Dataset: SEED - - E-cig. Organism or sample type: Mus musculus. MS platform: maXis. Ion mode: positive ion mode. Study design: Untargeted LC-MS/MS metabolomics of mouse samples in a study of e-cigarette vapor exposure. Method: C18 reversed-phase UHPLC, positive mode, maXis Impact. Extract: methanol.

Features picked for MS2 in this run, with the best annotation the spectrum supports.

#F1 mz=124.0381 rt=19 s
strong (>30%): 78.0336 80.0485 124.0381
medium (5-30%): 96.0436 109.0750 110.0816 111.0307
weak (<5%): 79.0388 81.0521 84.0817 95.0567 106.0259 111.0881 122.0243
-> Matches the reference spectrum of nicotinic acid. Formula C6H5NO2, ion [M+H]+, structure O=C(O)c1cccnc1. A positional isomer or stereoisomer could give the same spectrum. Compound class: Organoheterocyclic compounds / Pyridines and derivatives.
Fragment ions: 124.0381 C6H6NO2+ precursor; 96.0436 C5H6NO+ (CO lost); 80.0485 C5H6N+ (CO2 lost); 78.0336 C5H4N+ (CH2O2 lost)

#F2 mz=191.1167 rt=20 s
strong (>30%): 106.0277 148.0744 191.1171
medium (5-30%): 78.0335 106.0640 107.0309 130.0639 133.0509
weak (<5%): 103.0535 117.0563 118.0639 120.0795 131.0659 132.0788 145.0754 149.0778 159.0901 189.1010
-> C11H15N2O+; most likely C11H14N2O as [M+H]+. No structure assigned. Confidence 1.00.
Fragment ions: 191.1171 C11H15N2O+ precursor; 148.0744 C9H10NO+ (C2H5N lost); 106.0640 C7H8N+ (C4H7NO lost); 106.0277 C6H4NO+ (C5H11N lost); 78.0335 C5H4N+
Possible structures for C11H14N2O [M+H]+ (probability): (1-methylpyrrolidin-3-yl)-pyridin-3-ylmethanone, CN1CCC(C(=O)c2cccnc2)C1, p=0.33; something else, p=0.67

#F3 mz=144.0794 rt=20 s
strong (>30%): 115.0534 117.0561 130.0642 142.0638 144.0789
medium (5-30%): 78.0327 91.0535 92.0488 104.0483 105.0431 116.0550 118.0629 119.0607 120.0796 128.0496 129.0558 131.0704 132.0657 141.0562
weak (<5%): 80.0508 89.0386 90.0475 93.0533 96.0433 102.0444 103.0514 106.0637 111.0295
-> Ion formula C10H10N+; adduct and structure open. Confidence 0.90.
Fragment ions: 129.0558 C9H7N+•; 117.0561 C8H7N+•; 115.0534 C9H7+ (CH3N lost); 106.0637 C7H8N+ (C3H2 lost); 104.0483 C7H6N+ (C3H4 lost); 92.0488 C6H6N+ (C4H4 lost); 91.0535 C7H7+ (C3H3N lost); 78.0327 C5H4N+ (C5H6 lost)

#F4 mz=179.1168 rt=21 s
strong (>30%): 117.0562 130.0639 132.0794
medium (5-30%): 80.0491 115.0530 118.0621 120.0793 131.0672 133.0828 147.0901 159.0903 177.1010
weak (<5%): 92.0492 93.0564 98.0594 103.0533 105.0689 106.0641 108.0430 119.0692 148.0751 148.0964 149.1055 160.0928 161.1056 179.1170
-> Ion formula C10H15N2O+; adduct and structure open. Likely class: Pyridines and derivatives. Confidence 1.00.
Fragment ions: 179.1170 C10H15N2O+ precursor; 147.0901 C9H11N2+ (CH4O lost); 120.0793 C8H10N+ (C2H5NO lost); 117.0562 C8H7N+•; 115.0530 C9H7+ (CH8N2O lost); 106.0641 C7H8N+ (C3H7NO lost); 80.0491 C5H6N+ (C5H9NO lost)

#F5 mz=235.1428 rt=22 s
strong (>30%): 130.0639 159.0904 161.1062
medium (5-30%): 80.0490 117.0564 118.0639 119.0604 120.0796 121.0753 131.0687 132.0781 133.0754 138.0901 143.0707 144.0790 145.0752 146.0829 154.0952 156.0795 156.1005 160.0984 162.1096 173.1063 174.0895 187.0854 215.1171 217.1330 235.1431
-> Ion formula probably C13H19N2O2+. Confidence 0.70.
Fragment ions: 235.1431 C13H19N2O2+ precursor; 187.0854 C11H11N2O+ (C2H8O lost); 174.0895 C11H12NO+ (C2H7NO lost); 160.0984 C10H12N2+•; 156.1005 C8H14NO2+ (C5H5N lost); 156.0795 C11H10N+ (C2H9NO2 lost); 146.0829 C9H10N2+•; 145.0752 C9H9N2+ (C4H10O2 lost); 138.0901 C8H12NO+ (C5H7NO lost); 133.0754 C8H9N2+; 121.0753 C7H9N2+; 120.0796 C8H10N+; 118.0639 C8H8N+; 80.0490 C5H6N+
